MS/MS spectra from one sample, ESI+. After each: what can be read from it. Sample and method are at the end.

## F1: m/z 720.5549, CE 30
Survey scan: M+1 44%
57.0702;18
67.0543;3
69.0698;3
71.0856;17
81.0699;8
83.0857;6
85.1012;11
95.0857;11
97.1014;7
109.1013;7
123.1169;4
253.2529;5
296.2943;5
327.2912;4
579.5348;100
phosphatidylethanolamine; PE 34:0; C39H78NO8P; [M+H]+. RT = 4.1 min.
Peak assignments: 579.5348: C37H71O4+; 296.2943: C19H38NO+; 253.2529: C17H33O+; 109.1013: C8H13+; 97.1014: C7H13+; 95.0857: C7H11+; 85.1012: C6H13+; 83.0857: C6H11+; 81.0699: C6H9+; 71.0856: C5H11+; 57.0702: C4H9+

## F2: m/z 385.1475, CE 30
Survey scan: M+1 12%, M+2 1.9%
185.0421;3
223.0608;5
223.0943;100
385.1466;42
Ion C16H26NaO9+, likely [M+Na]+ of C16H26O9; structure open. (p = 0.99). RT = 4.2 min.
Peak assignments: 385.1466: precursor; 223.0943: C10H16NaO4+

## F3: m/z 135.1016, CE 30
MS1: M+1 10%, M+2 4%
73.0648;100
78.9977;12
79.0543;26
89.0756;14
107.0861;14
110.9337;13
Composition C6H15O3+; not identified further. Class: Organooxygen compounds. May be an in-source fragment. (p = 1.00). RT = 4.1 min.
Peak assignments: 73.0648: C4H9O+

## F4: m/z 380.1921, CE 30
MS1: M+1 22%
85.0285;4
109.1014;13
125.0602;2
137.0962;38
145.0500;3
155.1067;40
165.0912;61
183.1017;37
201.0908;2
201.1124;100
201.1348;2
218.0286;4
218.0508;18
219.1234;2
Ion C16H30NO9+, likely [M+NH4]+ of C16H26O9; structure open. (p = 0.99). RT = 4.2 min.
Peak assignments: 218.0508: C4H12NO9+; 201.1124: C10H17O4+; 183.1017: C10H15O3+; 165.0912: C10H13O2+; 155.1067: C9H15O2+; 137.0962: C9H13O+; 109.1014: C8H13+; 85.0285: C4H5O2+

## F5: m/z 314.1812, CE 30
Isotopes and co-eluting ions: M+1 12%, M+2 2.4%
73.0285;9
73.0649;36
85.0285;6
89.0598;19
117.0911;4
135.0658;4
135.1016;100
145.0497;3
Ion C12H28NO8+, likely [M+NH4]+ of C12H24O8; structure open. Class: Organooxygen compounds. (p = 1.00). RT = 4.1 min.
Ranked candidates for C12H24O8 [M+NH4]+: CCOCCOCCOC1OC(CO)C(O)C(O)C1O (in silico) 0.18; other 0.82
Peak assignments: 135.1016: C6H15O3+; 135.0658: C5H11O4+; 117.0911: C6H13O2+; 89.0598: C4H9O2+; 85.0285: C4H5O2+; 73.0649: C4H9O+; 73.0285: C3H5O2+

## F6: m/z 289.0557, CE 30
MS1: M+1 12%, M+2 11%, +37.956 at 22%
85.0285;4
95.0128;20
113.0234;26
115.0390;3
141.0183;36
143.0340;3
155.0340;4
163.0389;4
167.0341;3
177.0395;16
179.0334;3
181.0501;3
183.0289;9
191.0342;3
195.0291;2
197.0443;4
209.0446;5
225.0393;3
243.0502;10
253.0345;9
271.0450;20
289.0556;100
Ion C11H13O9+, likely [M+H]+ of C11H12O9; structure open. (p = 0.72). RT = 4.2 min.
Peak assignments: 289.0556: precursor; 271.0450: C11H11O8+; 253.0345: C11H9O7+; 243.0502: C10H11O7+; 225.0393: C10H9O6+; 209.0446: C10H9O5+; 197.0443: C9H9O5+; 195.0291: C9H7O5+; 191.0342: C10H7O4+; 183.0289: C8H7O5+; 181.0501: C9H9O4+; 179.0334: C9H7O4+; 177.0395: C6H9O6+; 167.0341: C8H7O4+; 163.0389: C9H7O3+; 155.0340: C7H7O4+; 143.0340: C6H7O4+; 141.0183: C6H5O4+; 115.0390: C5H7O3+; 113.0234: C5H5O3+; 95.0128: C5H3O2+; 85.0285: C4H5O2+

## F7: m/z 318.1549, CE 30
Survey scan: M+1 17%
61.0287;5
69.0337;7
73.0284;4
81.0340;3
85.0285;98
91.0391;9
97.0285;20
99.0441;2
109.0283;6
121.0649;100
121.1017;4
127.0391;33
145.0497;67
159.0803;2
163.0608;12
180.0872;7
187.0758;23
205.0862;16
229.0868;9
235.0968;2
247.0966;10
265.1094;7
[M+NH4]+ of Salidroside (C14H20O7); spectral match. OCC1OC(OCCc2ccc(O)cc2)C(O)C(O)C1O Ambiguous: 2-[4-(2-hydroxyethyl)phenoxy]-6-(hydroxymethyl)oxane-3,4,5-triol (OCCc1ccc(OC2OC(CO)C(O)C(O)C2O)cc1) fits too. Belongs to Organooxygen compounds. RT = 4.3 min.
Peak assignments: 247.0966: C14H15O4+; 235.0968: C13H15O4+; 229.0868: C14H13O3+; 205.0862: C12H13O3+; 187.0758: C12H11O2+; 163.0608: C6H11O5+; 159.0803: C11H11O+; 145.0497: C6H9O4+; 127.0391: C6H7O3+; 121.0649: C8H9O+; 109.0283: C6H5O2+; 99.0441: C5H7O2+; 97.0285: C5H5O2+; 91.0391: C3H7O3+; 85.0285: C4H5O2+; 81.0340: C5H5O+; 73.0284: C3H5O2+; 69.0337: C4H5O+; 61.0287: C2H5O2+

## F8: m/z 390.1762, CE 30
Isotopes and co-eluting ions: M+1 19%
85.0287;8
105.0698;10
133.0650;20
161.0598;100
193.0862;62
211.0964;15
Syringin, C17H24O9, [M+NH4]+, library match (level 2). SMILES COc1cc(C=CCO)cc(OC)c1OC1OC(CO)C(O)C(O)C1O No standard was run, so an isomer is possible. (Organooxygen compounds). RT = 4.3 min.
Peak assignments: 211.0964: C11H15O4+; 193.0862: C11H13O3+; 161.0598: C10H9O2+; 133.0650: C9H9O+; 105.0698: C8H9+; 85.0287: C4H5O2+

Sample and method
Sample origin: Arabidopsis thaliana
Mass spectrometer: Thermo Q Exactive HF hybrid Orbitrap
Material: plant tissue
Method: HILIC amide, positive mode
Study: Arabidopsis Nit1 knockout metabolomics
